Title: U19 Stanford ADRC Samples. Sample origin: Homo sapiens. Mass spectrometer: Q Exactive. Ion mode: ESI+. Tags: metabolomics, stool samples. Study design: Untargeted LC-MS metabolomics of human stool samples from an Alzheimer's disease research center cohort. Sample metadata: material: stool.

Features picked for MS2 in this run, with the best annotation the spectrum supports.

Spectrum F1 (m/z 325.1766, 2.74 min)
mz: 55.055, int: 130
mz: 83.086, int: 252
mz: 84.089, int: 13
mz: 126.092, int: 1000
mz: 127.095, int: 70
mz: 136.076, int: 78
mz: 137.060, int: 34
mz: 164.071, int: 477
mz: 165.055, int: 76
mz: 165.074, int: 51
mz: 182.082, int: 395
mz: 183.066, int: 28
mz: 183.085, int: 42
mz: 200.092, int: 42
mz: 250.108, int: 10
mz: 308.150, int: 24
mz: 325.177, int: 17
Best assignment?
Ion formula probably C16H25N2O5+.
Assigned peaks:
- 55.055 = C4H7+
- 83.086 = C6H11+
- 126.092 = C7H12NO+ loss of C9H13NO4
- 136.076 = C8H10NO+ loss of C8H15NO4
- 164.071 = C9H10NO2+ loss of C7H15NO3
- 165.055 = C9H9O3+ loss of C7H16N2O2
- 182.082 = C9H12NO3+ loss of C7H13NO2
- 200.092 = C9H14NO4+ loss of C7H11NO
- 325.177 = C16H25N2O5+ precursor

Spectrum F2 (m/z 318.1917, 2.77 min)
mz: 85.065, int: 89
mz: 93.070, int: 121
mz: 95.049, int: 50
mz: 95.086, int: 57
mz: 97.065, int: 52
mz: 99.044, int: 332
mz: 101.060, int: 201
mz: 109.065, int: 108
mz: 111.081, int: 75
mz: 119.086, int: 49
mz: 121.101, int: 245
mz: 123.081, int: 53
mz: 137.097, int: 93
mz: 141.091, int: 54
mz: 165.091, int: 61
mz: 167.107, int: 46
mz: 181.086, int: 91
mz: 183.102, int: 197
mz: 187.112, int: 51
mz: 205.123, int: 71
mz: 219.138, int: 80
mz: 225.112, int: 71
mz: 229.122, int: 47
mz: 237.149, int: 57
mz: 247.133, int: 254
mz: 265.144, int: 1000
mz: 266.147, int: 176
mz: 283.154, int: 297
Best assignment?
Likely formula C15H24O6 ([M+NH4]+, ion C15H28NO6+).
Assigned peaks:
- 85.065 = C5H9O+
- 93.070 = C7H9+
- 95.049 = C6H7O+
- 95.086 = C7H11+
- 97.065 = C6H9O+
- 99.044 = C5H7O2+
- 101.060 = C5H9O2+
- 109.065 = C7H9O+
- 111.081 = C7H11O+
- 119.086 = C9H11+ loss of C6H17NO6
- 121.101 = C9H13+ loss of C6H15NO6
- 123.081 = C8H11O+ loss of C7H17NO5
- 137.097 = C9H13O+ loss of C6H15NO5
- 141.091 = C8H13O2+ loss of C7H15NO4
- 165.091 = C10H13O2+ loss of C5H15NO4
- 167.107 = C10H15O2+ loss of C5H13NO4
- 183.102 = C10H15O3+ loss of C5H13NO3
- 187.112 = C13H15O+ loss of C2H13NO5
- 205.123 = C13H17O2+ loss of C2H11NO4
- 219.138 = C14H19O2+ loss of CH9NO4
- 225.112 = C12H17O4+ loss of C3H11NO2
- 229.122 = C15H17O2+ loss of H11NO4
- 237.149 = C14H21O3+ loss of CH7NO3
- 247.133 = C15H19O3+ loss of H9NO3
- 265.144 = C15H21O4+ loss of 2 H2O + NH3
- 283.154 = C15H23O5+ loss of H2O + NH3

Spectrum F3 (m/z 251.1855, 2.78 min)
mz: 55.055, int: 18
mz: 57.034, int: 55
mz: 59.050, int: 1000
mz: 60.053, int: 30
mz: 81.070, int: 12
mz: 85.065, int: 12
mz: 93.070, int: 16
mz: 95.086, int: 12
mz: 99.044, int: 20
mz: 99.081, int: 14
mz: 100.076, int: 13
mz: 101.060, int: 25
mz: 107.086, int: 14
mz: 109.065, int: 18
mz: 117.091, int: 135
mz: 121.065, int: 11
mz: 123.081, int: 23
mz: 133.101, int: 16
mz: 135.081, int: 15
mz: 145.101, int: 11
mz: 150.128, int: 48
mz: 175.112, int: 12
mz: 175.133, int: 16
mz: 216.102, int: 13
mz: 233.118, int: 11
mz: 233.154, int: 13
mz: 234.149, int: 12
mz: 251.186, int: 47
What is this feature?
Likely formula C12H26O5 ([M+H]+, ion C12H27O5+). Class: Organooxygen compounds.
Assigned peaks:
- 57.034 = C3H5O+ loss of C9H22O4
- 59.050 = C3H7O+ loss of C9H20O4
- 117.091 = C6H13O2+ loss of C6H14O3
- 251.186 = C12H27O5+ precursor
Chance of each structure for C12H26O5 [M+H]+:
- Tetrapropylene glycol, CC(O)COC(C)COC(C)COC(C)CO 0.48
- CC(O)COCC(C)OC(C)COCC(C)O 0.05
- 1-[2-[2-(2-hydroxypropoxy)propoxy]propoxy]propan-2-ol, CC(O)COCC(C)OCC(C)OCC(C)O 0.04
- CC(O)COC(C)COCC(C)OCC(C)O 0.04
- something else 0.39

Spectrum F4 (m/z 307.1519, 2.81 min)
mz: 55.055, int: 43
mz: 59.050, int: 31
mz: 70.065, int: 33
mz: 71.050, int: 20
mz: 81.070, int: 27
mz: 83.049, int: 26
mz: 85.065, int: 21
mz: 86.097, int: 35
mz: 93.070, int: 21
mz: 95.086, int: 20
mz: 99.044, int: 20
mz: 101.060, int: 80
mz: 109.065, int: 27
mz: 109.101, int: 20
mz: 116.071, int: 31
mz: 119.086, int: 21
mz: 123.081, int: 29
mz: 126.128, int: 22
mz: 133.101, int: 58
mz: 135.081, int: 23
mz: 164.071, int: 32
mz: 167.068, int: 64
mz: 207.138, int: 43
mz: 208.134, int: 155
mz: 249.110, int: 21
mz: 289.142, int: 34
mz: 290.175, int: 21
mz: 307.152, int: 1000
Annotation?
Ion C13H19N6O3+; neutral C13H18N6O3, RDBE 8; structure open.
Assigned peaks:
- 55.055 = C4H7+
- 59.050 = C3H7O+
- 70.065 = C4H8N+
- 71.050 = C4H7O+
- 81.070 = C6H9+
- 83.049 = C5H7O+
- 85.065 = C5H9O+
- 86.097 = C5H12N+
- 93.070 = C7H9+
- 95.086 = C7H11+
- 99.044 = C5H7O2+
- 101.060 = C5H9O2+
- 109.065 = C7H9O+ loss of C6H10N6O2
- 109.101 = C8H13+ loss of C5H6N6O3
- 116.071 = C5H10NO2+ loss of C8H9N5O
- 119.086 = C9H11+ loss of C4H8N6O3
- 123.081 = C8H11O+ loss of C5H8N6O2
- 126.128 = C8H16N+ loss of C5H3N5O3
- 135.081 = C9H11O+ loss of C4H8N6O2
- 164.071 = C9H10NO2+ loss of C4H9N5O
- 249.110 = C10H13N6O2+ loss of C3H6O
- 289.142 = C13H17N6O2+ loss of H2O
- 307.152 = C13H19N6O3+ precursor

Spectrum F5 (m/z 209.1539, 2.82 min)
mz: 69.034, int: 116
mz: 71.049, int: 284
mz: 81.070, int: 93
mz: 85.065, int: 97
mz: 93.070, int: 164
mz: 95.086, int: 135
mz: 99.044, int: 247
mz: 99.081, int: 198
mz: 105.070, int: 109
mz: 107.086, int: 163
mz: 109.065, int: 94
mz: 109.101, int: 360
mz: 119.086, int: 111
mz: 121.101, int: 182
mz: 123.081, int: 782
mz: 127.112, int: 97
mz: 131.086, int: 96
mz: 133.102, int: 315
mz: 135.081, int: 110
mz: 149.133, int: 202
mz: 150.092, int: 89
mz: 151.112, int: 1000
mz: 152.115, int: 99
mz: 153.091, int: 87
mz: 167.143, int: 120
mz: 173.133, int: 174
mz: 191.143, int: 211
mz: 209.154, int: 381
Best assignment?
Ion formula C13H21O2+; adduct and structure open.
Assigned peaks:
- 69.034 = C4H5O+ loss of C9H16O
- 71.049 = C4H7O+ loss of C9H14O
- 81.070 = C6H9+ loss of C7H12O2
- 85.065 = C5H9O+ loss of C8H12O
- 93.070 = C7H9+ loss of C6H12O2
- 95.086 = C7H11+ loss of C6H10O2
- 99.044 = C5H7O2+ loss of C8H14
- 99.081 = C6H11O+ loss of C7H10O
- 105.070 = C8H9+ loss of C5H12O2
- 107.086 = C8H11+ loss of C5H10O2
- 109.065 = C7H9O+ loss of C6H12O
- 109.101 = C8H13+ loss of C5H8O2
- 119.086 = C9H11+ loss of C4H10O2
- 121.101 = C9H13+ loss of C4H8O2
- 123.081 = C8H11O+ loss of C5H10O
- 127.112 = C8H15O+ loss of C5H6O
- 131.086 = C10H11+ loss of C3H10O2
- 133.102 = C10H13+ loss of C3H8O2
- 135.081 = C9H11O+ loss of C4H10O
- 149.133 = C11H17+ loss of C2H4O2
- 151.112 = C10H15O+ loss of C3H6O
- 153.091 = C9H13O2+ loss of C4H8
- 167.143 = C11H19O+ loss of C2H2O
- 173.133 = C13H17+ loss of 2 H2O
- 191.143 = C13H19O+ loss of H2O
- 209.154 = C13H21O2+ precursor

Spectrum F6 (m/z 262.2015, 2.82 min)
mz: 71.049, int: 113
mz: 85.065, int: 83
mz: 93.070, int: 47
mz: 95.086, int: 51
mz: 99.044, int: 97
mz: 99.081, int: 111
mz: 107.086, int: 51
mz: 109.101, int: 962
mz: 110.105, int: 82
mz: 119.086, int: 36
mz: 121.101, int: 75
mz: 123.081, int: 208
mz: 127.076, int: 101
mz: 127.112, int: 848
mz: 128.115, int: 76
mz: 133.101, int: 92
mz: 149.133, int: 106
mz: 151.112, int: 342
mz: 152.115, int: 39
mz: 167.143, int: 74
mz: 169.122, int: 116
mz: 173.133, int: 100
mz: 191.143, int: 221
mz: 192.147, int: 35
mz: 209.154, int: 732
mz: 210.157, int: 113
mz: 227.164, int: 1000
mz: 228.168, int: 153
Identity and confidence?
Likely formula C13H24O4 ([M+NH4]+, ion C13H28NO4+).
Assigned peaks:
- 71.049 = C4H7O+ loss of C9H21NO3
- 85.065 = C5H9O+ loss of C8H19NO3
- 93.070 = C7H9+ loss of C6H19NO4
- 95.086 = C7H11+ loss of C6H17NO4
- 99.044 = C5H7O2+ loss of C8H21NO2
- 99.081 = C6H11O+ loss of C7H17NO3
- 107.086 = C8H11+ loss of C5H17NO4
- 109.101 = C8H13+ loss of C5H15NO4
- 121.101 = C9H13+ loss of C4H15NO4
- 123.081 = C8H11O+ loss of C5H17NO3
- 127.076 = C7H11O2+ loss of C6H17NO2
- 127.112 = C8H15O+ loss of C5H13NO3
- 133.101 = C10H13+ loss of C3H15NO4
- 149.133 = C11H17+ loss of C2H11NO4
- 151.112 = C10H15O+ loss of C3H13NO3
- 167.143 = C11H19O+ loss of C2H9NO3
- 169.122 = C10H17O2+ loss of C3H11NO2
- 173.133 = C13H17+ loss of H11NO4
- 191.143 = C13H19O+ loss of H9NO3
- 209.154 = C13H21O2+ loss of 2 H2O + NH3
- 227.164 = C13H23O3+ loss of H2O + NH3
Chance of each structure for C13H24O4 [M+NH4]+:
- CC(=O)CCC(O)C1(C)CCC(C(C)(C)O)O1 0.11
- something else 0.89

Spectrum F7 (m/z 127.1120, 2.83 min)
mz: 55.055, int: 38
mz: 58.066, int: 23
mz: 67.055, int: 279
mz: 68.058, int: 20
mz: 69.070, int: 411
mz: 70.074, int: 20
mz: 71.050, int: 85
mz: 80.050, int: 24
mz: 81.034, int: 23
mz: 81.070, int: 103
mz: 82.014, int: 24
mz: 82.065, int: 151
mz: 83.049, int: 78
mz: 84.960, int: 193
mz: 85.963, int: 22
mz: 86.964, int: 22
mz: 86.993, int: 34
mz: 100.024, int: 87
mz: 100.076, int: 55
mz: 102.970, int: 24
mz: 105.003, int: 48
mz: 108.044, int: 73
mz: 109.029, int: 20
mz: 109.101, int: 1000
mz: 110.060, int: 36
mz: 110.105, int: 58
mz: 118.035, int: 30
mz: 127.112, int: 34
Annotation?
Ion formula C8H15O+; adduct and structure open.
Assigned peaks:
- 67.055 = C5H7+ loss of C3H8O
- 69.070 = C5H9+ loss of C3H6O
- 71.050 = C4H7O+ loss of C4H8
- 81.070 = C6H9+ loss of C2H6O
- 83.049 = C5H7O+ loss of C3H8
- 109.101 = C8H13+ loss of H2O
- 127.112 = C8H15O+ precursor
Chance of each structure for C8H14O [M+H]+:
- sulcatone, CC(=O)CCC=C(C)C 0.32
- 5-Octen-2-one, CCC=CCCC(C)=O 0.05
- 5-Methyl-5-hepten-2-one, CC=C(C)CCC(C)=O 0.05
- something else 0.58

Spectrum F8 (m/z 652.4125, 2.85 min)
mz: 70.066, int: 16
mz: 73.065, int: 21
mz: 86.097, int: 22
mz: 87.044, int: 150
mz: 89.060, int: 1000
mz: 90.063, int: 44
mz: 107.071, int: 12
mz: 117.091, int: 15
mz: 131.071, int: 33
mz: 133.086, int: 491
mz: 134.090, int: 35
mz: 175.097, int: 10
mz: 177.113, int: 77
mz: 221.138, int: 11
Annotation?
Formula C28H58O15, ion [M+NH4]+. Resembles HO-PEG14-OH (OCCOCCOCCOCCOCCOCCOCCOCCOCCOCCOCCOCCOCCOCCO) but not peak for peak; possibly an isomer.
Assigned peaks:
- 73.065 = C4H9O+
- 87.044 = C4H7O2+
- 89.060 = C4H9O2+
- 117.091 = C6H13O2+
- 131.071 = C6H11O3+
- 133.086 = C6H13O3+
- 175.097 = C8H15O4+
- 177.113 = C8H17O4+
- 221.138 = C10H21O5+

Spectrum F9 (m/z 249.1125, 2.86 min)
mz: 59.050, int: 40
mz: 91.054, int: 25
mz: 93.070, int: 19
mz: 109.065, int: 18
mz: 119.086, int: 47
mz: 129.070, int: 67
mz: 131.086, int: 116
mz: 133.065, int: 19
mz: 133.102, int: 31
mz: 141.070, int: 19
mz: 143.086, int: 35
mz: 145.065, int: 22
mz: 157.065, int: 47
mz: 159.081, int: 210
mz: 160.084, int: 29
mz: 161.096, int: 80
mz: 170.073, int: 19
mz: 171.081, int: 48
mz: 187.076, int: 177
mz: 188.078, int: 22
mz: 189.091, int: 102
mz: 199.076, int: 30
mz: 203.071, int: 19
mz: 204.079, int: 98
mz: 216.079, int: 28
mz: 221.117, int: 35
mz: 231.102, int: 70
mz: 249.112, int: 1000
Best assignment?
Ion formula C14H17O4+; adduct and structure open.
Assigned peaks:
- 59.050 = C3H7O+ loss of C11H10O3
- 91.054 = C7H7+ loss of C7H10O4
- 93.070 = C7H9+ loss of C7H8O4
- 109.065 = C7H9O+ loss of C7H8O3
- 119.086 = C9H11+ loss of C5H6O4
- 129.070 = C10H9+ loss of C4H8O4
- 131.086 = C10H11+ loss of C4H6O4
- 133.065 = C9H9O+ loss of C5H8O3
- 133.102 = C10H13+ loss of C4H4O4
- 141.070 = C11H9+ loss of C3H8O4
- 143.086 = C11H11+ loss of C3H6O4
- 145.065 = C10H9O+ loss of C4H8O3
- 157.065 = C11H9O+ loss of C3H8O3
- 159.081 = C11H11O+ loss of C3H6O3
- 161.096 = C11H13O+ loss of C3H4O3
- 171.081 = C12H11O+ loss of C2H6O3
- 187.076 = C12H11O2+ loss of C2H6O2
- 189.091 = C12H13O2+ loss of C2H4O2
- 199.076 = C13H11O2+ loss of CH6O2
- 203.071 = C12H11O3+ loss of C2H6O
- 204.079 = C12H12O3+•
- 216.079 = C13H12O3+•
- 221.117 = C13H17O3+ loss of CO
- 231.102 = C14H15O3+ loss of H2O
- 249.112 = C14H17O4+ precursor

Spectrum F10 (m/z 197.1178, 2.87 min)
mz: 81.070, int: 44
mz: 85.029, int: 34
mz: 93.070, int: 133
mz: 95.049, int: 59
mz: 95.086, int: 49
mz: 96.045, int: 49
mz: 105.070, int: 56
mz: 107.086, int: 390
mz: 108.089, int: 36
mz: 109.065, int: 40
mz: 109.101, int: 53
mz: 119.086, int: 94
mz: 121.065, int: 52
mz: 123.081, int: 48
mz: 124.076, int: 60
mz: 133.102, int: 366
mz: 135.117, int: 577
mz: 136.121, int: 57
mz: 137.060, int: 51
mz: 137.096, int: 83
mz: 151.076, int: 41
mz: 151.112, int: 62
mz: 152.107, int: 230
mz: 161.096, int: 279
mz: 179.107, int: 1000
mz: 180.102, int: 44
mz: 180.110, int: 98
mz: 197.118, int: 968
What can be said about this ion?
C11H16O3, seen as [M+H]+. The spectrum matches Loliolide, O1C(=O)C=C2C(C)(C)CC(O)CC12C (MSI level 2). (Benzofurans).
Assigned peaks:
- 81.070 = C6H9+ loss of C5H8O3
- 93.070 = C7H9+ loss of C4H8O3
- 95.049 = C6H7O+ loss of C5H10O2
- 95.086 = C7H11+ loss of C4H6O3
- 105.070 = C8H9+ loss of C3H8O3
- 107.086 = C8H11+ loss of C3H6O3
- 109.065 = C7H9O+ loss of C4H8O2
- 109.101 = C8H13+ loss of C3H4O3
- 119.086 = C9H11+ loss of C2H6O3
- 121.065 = C8H9O+ loss of C3H8O2
- 123.081 = C8H11O+ loss of C3H6O2
- 133.102 = C10H13+ loss of CH2O2 + H2O
- 135.117 = C10H15+ loss of CH2O3
- 137.060 = C8H9O2+ loss of C3H8O
- 137.096 = C9H13O+ loss of C2H4O2
- 151.076 = C9H11O2+ loss of C2H6O
- 151.112 = C10H15O+ loss of CH2O2
- 161.096 = C11H13O+ loss of 2 H2O
- 179.107 = C11H15O2+ loss of H2O
- 197.118 = C11H17O3+ precursor

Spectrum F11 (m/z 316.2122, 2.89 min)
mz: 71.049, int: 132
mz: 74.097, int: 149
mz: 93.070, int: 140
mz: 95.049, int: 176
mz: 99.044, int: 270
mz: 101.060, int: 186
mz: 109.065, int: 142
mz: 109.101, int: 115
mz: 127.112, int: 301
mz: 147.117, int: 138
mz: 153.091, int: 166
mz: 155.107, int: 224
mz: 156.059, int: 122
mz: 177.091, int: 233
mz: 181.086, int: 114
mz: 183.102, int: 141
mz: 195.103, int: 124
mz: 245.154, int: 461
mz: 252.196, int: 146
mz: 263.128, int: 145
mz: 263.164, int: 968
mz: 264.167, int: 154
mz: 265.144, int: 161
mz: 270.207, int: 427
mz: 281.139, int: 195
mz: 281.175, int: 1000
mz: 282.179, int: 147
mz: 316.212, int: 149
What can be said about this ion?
Ion formula C16H30NO5+; adduct and structure open.
Assigned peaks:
- 71.049 = C4H7O+
- 93.070 = C7H9+
- 95.049 = C6H7O+
- 99.044 = C5H7O2+
- 101.060 = C5H9O2+
- 109.065 = C7H9O+
- 109.101 = C8H13+
- 127.112 = C8H15O+ loss of C8H15NO4
- 147.117 = C11H15+ loss of C5H15NO5
- 153.091 = C9H13O2+ loss of C7H17NO3
- 155.107 = C9H15O2+ loss of C7H15NO3
- 183.102 = C10H15O3+ loss of C6H15NO2
- 245.154 = C16H21O2+ loss of H9NO3
- 252.196 = C15H26NO2+ loss of CH2O2 + H2O
- 263.164 = C16H23O3+ loss of 2 H2O + NH3
- 270.207 = C15H28NO3+ loss of CH2O2
- 281.175 = C16H25O4+ loss of H2O + NH3
- 316.212 = C16H30NO5+ precursor

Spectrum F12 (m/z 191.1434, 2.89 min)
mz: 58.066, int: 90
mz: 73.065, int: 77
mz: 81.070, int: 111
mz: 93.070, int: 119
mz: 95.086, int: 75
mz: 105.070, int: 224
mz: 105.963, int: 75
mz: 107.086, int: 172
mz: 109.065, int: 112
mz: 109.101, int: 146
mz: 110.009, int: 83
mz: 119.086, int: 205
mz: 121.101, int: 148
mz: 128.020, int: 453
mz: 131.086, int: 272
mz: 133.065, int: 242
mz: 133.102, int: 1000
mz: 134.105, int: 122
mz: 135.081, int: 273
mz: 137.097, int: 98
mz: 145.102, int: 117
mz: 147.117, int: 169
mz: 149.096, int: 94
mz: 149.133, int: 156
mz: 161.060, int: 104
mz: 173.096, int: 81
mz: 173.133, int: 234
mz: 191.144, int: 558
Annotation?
Ion formula C13H19O+; adduct and structure open.
Assigned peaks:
- 73.065 = C4H9O+ loss of C9H10
- 81.070 = C6H9+ loss of C7H10O
- 93.070 = C7H9+ loss of C6H10O
- 95.086 = C7H11+ loss of C6H8O
- 105.070 = C8H9+ loss of C5H10O
- 107.086 = C8H11+ loss of C5H8O
- 109.065 = C7H9O+ loss of C6H10
- 109.101 = C8H13+ loss of C5H6O
- 119.086 = C9H11+ loss of C4H8O
- 121.101 = C9H13+ loss of C4H6O
- 131.086 = C10H11+ loss of C3H8O
- 133.065 = C9H9O+ loss of C4H10
- 133.102 = C10H13+ loss of C3H6O
- 135.081 = C9H11O+ loss of C4H8
- 137.097 = C9H13O+ loss of C4H6
- 145.102 = C11H13+ loss of C2H6O
- 147.117 = C11H15+ loss of C2H4O
- 149.096 = C10H13O+ loss of C3H6
- 149.133 = C11H17+ loss of C2H2O
- 173.133 = C13H17+ loss of H2O
- 191.144 = C13H19O+ precursor

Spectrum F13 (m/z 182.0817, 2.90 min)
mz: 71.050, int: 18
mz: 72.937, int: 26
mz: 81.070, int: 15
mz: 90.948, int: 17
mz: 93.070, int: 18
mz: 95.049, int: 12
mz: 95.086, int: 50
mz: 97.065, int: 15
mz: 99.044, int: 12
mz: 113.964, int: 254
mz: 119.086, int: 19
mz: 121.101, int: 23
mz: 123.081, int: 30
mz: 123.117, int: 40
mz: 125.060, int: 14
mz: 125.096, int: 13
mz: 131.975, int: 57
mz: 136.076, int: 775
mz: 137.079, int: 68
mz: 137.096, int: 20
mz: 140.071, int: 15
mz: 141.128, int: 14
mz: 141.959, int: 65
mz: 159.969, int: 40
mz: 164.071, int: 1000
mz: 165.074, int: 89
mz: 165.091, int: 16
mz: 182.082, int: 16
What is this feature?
Likely formula C9H11NO3 ([M+H]+, ion C9H12NO3+).
Assigned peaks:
- 95.086 = C7H11+ loss of C2HNO3
- 136.076 = C8H10NO+ loss of CH2O2
- 164.071 = C9H10NO2+ loss of H2O
- 182.082 = C9H12NO3+ precursor

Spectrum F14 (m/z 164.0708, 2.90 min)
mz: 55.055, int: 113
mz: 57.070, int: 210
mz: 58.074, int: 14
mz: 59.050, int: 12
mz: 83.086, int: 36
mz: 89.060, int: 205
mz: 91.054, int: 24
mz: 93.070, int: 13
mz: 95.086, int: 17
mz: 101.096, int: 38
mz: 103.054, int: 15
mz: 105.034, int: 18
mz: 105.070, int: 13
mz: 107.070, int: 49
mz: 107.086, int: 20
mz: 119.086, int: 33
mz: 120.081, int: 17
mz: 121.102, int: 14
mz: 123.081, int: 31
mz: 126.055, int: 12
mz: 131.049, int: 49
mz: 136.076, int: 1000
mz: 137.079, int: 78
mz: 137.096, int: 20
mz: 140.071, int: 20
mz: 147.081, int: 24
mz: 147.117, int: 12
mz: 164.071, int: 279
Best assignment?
Ion formula C9H10NO2+; adduct and structure open.
Assigned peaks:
- 55.055 = C4H7+ loss of C5H3NO2
- 136.076 = C8H10NO+ loss of CO
- 164.071 = C9H10NO2+ precursor

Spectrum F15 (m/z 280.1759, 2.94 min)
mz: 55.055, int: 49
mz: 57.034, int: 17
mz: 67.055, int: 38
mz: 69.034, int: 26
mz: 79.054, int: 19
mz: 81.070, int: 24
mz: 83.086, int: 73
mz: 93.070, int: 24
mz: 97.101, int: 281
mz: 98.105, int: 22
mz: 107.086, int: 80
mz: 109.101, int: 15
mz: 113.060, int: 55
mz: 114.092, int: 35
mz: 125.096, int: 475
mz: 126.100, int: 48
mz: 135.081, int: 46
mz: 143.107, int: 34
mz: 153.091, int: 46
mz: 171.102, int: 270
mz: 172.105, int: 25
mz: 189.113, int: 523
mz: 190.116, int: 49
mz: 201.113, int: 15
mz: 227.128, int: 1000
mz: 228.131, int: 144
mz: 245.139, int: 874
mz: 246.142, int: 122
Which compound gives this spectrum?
Likely formula C12H22O6 ([M+NH4]+, ion C12H26NO6+).
Assigned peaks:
- 55.055 = C4H7+
- 83.086 = C6H11+ loss of C6H15NO6
- 97.101 = C7H13+ loss of C5H13NO6
- 107.086 = C8H11+ loss of C4H15NO6
- 113.060 = C6H9O2+ loss of C6H17NO4
- 125.096 = C8H13O+ loss of C4H13NO5
- 135.081 = C9H11O+ loss of C3H15NO5
- 153.091 = C9H13O2+ loss of C3H13NO4
- 171.102 = C9H15O3+ loss of C3H11NO3
- 189.113 = C9H17O4+ loss of C3H9NO2
- 227.128 = C12H19O4+ loss of 2 H2O + NH3
- 245.139 = C12H21O5+ loss of H2O + NH3

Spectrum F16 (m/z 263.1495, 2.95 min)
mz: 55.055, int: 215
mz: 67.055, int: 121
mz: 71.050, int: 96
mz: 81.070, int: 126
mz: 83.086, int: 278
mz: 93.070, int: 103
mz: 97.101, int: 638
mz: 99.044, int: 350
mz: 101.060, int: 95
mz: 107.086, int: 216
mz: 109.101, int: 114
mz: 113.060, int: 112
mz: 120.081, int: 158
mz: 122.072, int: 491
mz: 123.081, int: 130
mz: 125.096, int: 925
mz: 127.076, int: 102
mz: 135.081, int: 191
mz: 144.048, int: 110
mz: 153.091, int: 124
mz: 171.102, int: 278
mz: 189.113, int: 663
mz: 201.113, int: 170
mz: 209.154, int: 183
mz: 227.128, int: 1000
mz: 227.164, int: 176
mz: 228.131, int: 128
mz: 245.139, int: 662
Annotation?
Formula C12H22O6 ([M+H]+), rings plus double bonds: 2. No structure assigned.
Assigned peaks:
- 55.055 = C4H7+
- 67.055 = C5H7+ loss of C7H16O6
- 71.050 = C4H7O+ loss of C8H16O5
- 81.070 = C6H9+ loss of C6H14O6
- 83.086 = C6H11+ loss of C6H12O6
- 93.070 = C7H9+ loss of C5H14O6
- 97.101 = C7H13+ loss of C5H10O6
- 99.044 = C5H7O2+ loss of C7H16O4
- 101.060 = C5H9O2+ loss of C7H14O4
- 107.086 = C8H11+ loss of C4H12O6
- 109.101 = C8H13+ loss of C4H10O6
- 113.060 = C6H9O2+ loss of C6H14O4
- 123.081 = C8H11O+ loss of C4H12O5
- 125.096 = C8H13O+ loss of C4H10O5
- 127.076 = C7H11O2+ loss of C5H12O4
- 135.081 = C9H11O+ loss of C3H12O5
- 153.091 = C9H13O2+ loss of C3H10O4
- 171.102 = C9H15O3+ loss of C3H8O3
- 189.113 = C9H17O4+ loss of C3H6O2
- 201.113 = C10H17O4+ loss of C2H6O2
- 227.128 = C12H19O4+ loss of 2 H2O
- 245.139 = C12H21O5+ loss of H2O

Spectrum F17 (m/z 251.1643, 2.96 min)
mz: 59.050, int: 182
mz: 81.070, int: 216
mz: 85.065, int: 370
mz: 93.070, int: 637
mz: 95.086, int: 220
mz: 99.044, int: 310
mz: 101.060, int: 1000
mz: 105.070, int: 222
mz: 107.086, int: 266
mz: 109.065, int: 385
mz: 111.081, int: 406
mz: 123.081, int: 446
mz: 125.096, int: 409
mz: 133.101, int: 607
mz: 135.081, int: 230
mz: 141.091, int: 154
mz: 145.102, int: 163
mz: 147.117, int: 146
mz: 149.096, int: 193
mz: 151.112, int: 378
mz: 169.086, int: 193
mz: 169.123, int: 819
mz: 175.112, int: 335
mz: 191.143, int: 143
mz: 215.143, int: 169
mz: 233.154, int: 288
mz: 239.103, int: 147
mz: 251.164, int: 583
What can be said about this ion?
Ion formula C15H23O3+; adduct and structure open.
Assigned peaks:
- 59.050 = C3H7O+ loss of C12H16O2
- 81.070 = C6H9+ loss of C9H14O3
- 85.065 = C5H9O+ loss of C10H14O2
- 93.070 = C7H9+ loss of C8H14O3
- 95.086 = C7H11+ loss of C8H12O3
- 99.044 = C5H7O2+ loss of C10H16O
- 101.060 = C5H9O2+ loss of C10H14O
- 105.070 = C8H9+ loss of C7H14O3
- 107.086 = C8H11+ loss of C7H12O3
- 109.065 = C7H9O+ loss of C8H14O2
- 111.081 = C7H11O+ loss of C8H12O2
- 123.081 = C8H11O+ loss of C7H12O2
- 125.096 = C8H13O+ loss of C7H10O2
- 133.101 = C10H13+ loss of C5H10O3
- 135.081 = C9H11O+ loss of C6H12O2
- 141.091 = C8H13O2+ loss of C7H10O
- 145.102 = C11H13+ loss of C4H10O3
- 147.117 = C11H15+ loss of C4H8O3
- 149.096 = C10H13O+ loss of C5H10O2
- 151.112 = C10H15O+ loss of C5H8O2
- 169.086 = C9H13O3+ loss of C6H10
- 169.123 = C10H17O2+ loss of C5H6O
- 175.112 = C12H15O+ loss of C3H8O2
- 191.143 = C13H19O+ loss of C2H4O2
- 215.143 = C15H19O+ loss of 2 H2O
- 233.154 = C15H21O2+ loss of H2O
- 251.164 = C15H23O3+ precursor

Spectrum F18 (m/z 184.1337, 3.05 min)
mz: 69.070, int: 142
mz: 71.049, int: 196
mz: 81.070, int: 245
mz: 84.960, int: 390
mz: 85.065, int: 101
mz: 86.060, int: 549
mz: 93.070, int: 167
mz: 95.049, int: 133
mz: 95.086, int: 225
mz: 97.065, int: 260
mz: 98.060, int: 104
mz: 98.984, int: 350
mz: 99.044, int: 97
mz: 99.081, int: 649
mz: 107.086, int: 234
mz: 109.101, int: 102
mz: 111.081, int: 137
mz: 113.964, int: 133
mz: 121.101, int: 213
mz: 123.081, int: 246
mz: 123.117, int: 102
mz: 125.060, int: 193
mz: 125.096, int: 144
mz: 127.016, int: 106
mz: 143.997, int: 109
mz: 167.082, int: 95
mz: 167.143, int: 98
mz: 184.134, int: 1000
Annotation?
Ion formula C10H18NO2+; adduct and structure open.
Assigned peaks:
- 69.070 = C5H9+ loss of C5H9NO2
- 71.049 = C4H7O+ loss of C6H11NO
- 81.070 = C6H9+ loss of C4H9NO2
- 85.065 = C5H9O+ loss of C5H9NO
- 93.070 = C7H9+ loss of C3H9NO2
- 95.049 = C6H7O+ loss of C4H11NO
- 95.086 = C7H11+ loss of C3H7NO2
- 97.065 = C6H9O+ loss of C4H9NO
- 99.044 = C5H7O2+ loss of C5H11N
- 99.081 = C6H11O+ loss of C4H7NO
- 107.086 = C8H11+ loss of C2H7NO2
- 109.101 = C8H13+ loss of C2H5NO2
- 111.081 = C7H11O+ loss of C3H7NO
- 121.101 = C9H13+ loss of CH5NO2
- 123.081 = C8H11O+ loss of C2H7NO
- 123.117 = C9H15+ loss of CH3NO2
- 125.060 = C7H9O2+ loss of C3H9N
- 125.096 = C8H13O+ loss of C2H5NO
- 184.134 = C10H18NO2+ precursor

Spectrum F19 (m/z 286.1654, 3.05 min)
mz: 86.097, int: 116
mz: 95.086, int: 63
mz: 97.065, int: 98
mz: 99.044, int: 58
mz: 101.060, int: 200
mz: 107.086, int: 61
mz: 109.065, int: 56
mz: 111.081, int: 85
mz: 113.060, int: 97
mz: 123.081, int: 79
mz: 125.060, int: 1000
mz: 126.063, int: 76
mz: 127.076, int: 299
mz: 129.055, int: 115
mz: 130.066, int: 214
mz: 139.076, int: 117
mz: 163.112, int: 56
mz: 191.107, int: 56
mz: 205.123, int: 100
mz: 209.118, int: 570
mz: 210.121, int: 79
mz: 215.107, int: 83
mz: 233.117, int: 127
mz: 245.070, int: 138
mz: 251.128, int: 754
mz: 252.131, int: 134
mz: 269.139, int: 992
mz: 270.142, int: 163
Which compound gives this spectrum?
Ion formula C14H24NO5+; adduct and structure open.
Assigned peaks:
- 95.086 = C7H11+ loss of C7H13NO5
- 97.065 = C6H9O+ loss of C8H15NO4
- 99.044 = C5H7O2+ loss of C9H17NO3
- 101.060 = C5H9O2+ loss of C9H15NO3
- 107.086 = C8H11+ loss of C6H13NO5
- 109.065 = C7H9O+ loss of C7H15NO4
- 111.081 = C7H11O+ loss of C7H13NO4
- 113.060 = C6H9O2+ loss of C8H15NO3
- 123.081 = C8H11O+ loss of C6H13NO4
- 125.060 = C7H9O2+ loss of C7H15NO3
- 127.076 = C7H11O2+ loss of C7H13NO3
- 129.055 = C6H9O3+ loss of C8H15NO2
- 139.076 = C8H11O2+ loss of C6H13NO3
- 163.112 = C11H15O+ loss of C3H9NO4
- 191.107 = C12H15O2+ loss of C2H9NO3
- 205.123 = C13H17O2+ loss of CH7NO3
- 209.118 = C12H17O3+ loss of C2H7NO2
- 215.107 = C14H15O2+ loss of H9NO3
- 233.117 = C14H17O3+ loss of 2 H2O + NH3
- 251.128 = C14H19O4+ loss of H2O + NH3
- 269.139 = C14H21O5+ loss of NH3

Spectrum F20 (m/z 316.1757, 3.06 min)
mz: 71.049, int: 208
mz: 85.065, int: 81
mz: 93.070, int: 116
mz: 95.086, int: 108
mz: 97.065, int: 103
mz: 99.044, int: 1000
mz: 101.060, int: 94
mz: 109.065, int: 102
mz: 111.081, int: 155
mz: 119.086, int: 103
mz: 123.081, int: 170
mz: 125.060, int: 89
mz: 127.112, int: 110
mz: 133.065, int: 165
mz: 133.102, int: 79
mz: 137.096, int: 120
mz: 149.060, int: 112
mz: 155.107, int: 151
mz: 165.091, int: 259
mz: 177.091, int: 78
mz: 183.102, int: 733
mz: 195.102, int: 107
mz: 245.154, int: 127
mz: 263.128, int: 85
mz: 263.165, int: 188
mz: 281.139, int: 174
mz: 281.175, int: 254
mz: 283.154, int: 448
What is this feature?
Likely formula C15H22O6 ([M+NH4]+, ion C15H26NO6+).
Assigned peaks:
- 71.049 = C4H7O+
- 85.065 = C5H9O+
- 93.070 = C7H9+
- 95.086 = C7H11+
- 97.065 = C6H9O+
- 99.044 = C5H7O2+
- 101.060 = C5H9O2+
- 109.065 = C7H9O+
- 111.081 = C7H11O+
- 119.086 = C9H11+ loss of C6H15NO6
- 123.081 = C8H11O+ loss of C7H15NO5
- 125.060 = C7H9O2+ loss of C8H17NO4
- 127.112 = C8H15O+ loss of C7H11NO5
- 133.065 = C9H9O+ loss of C6H17NO5
- 133.102 = C10H13+ loss of C5H13NO6
- 137.096 = C9H13O+ loss of C6H13NO5
- 149.060 = C9H9O2+ loss of C6H17NO4
- 155.107 = C9H15O2+ loss of C6H11NO4
- 165.091 = C10H13O2+ loss of C5H13NO4
- 183.102 = C10H15O3+ loss of C5H11NO3
- 195.102 = C11H15O3+ loss of C4H11NO3
- 263.128 = C15H19O4+ loss of 2 H2O + NH3
- 281.139 = C15H21O5+ loss of H2O + NH3

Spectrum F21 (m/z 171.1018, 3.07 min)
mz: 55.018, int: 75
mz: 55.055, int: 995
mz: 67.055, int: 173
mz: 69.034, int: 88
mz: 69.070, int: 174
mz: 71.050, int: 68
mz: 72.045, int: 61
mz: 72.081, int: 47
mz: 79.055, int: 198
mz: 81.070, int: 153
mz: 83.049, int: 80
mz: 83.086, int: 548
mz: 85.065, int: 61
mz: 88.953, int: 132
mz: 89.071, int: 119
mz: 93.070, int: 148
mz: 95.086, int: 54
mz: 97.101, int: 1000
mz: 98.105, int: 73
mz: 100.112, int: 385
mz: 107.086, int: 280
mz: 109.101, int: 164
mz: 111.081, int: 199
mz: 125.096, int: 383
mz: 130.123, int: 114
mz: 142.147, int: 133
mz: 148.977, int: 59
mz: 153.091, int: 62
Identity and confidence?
Likely formula C9H14O3 ([M+H]+, ion C9H15O3+).
Assigned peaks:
- 55.018 = C3H3O+ loss of C6H12O2
- 55.055 = C4H7+ loss of C5H8O3
- 67.055 = C5H7+ loss of C4H8O3
- 69.034 = C4H5O+ loss of C5H10O2
- 69.070 = C5H9+ loss of C4H6O3
- 71.050 = C4H7O+ loss of C5H8O2
- 79.055 = C6H7+ loss of C3H8O3
- 81.070 = C6H9+ loss of C3H6O3
- 83.049 = C5H7O+ loss of C4H8O2
- 83.086 = C6H11+ loss of C3H4O3
- 85.065 = C5H9O+ loss of C4H6O2
- 93.070 = C7H9+ loss of C2H6O3
- 95.086 = C7H11+ loss of C2H4O3
- 97.101 = C7H13+ loss of C2H2O3
- 107.086 = C8H11+ loss of CH2O2 + H2O
- 109.101 = C8H13+ loss of CH2O3
- 111.081 = C7H11O+ loss of C2H4O2
- 125.096 = C8H13O+ loss of CH2O2
- 153.091 = C9H13O2+ loss of H2O

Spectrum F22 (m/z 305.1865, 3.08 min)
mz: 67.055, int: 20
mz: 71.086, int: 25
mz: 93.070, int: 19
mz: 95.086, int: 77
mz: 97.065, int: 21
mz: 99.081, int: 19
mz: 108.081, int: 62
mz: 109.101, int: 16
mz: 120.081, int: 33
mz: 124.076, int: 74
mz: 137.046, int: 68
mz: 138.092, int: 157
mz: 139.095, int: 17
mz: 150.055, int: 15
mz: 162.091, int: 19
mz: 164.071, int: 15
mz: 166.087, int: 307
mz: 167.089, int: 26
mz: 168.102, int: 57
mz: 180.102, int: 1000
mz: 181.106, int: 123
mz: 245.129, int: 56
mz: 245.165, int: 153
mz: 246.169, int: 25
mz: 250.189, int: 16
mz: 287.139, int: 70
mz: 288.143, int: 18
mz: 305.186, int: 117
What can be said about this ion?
Ion formula C17H25N2O3+; adduct and structure open.
Assigned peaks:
- 95.086 = C7H11+
- 108.081 = C7H10N+ loss of C10H15NO3
- 124.076 = C7H10NO+ loss of C10H15NO2
- 138.092 = C8H12NO+ loss of C9H13NO2
- 166.087 = C9H12NO2+ loss of C8H13NO
- 168.102 = C9H14NO2+ loss of C8H11NO
- 180.102 = C10H14NO2+ loss of C7H11NO
- 245.129 = C14H17N2O2+ loss of C3H8O
- 245.165 = C15H21N2O+ loss of C2H4O2
- 305.186 = C17H25N2O3+ precursor
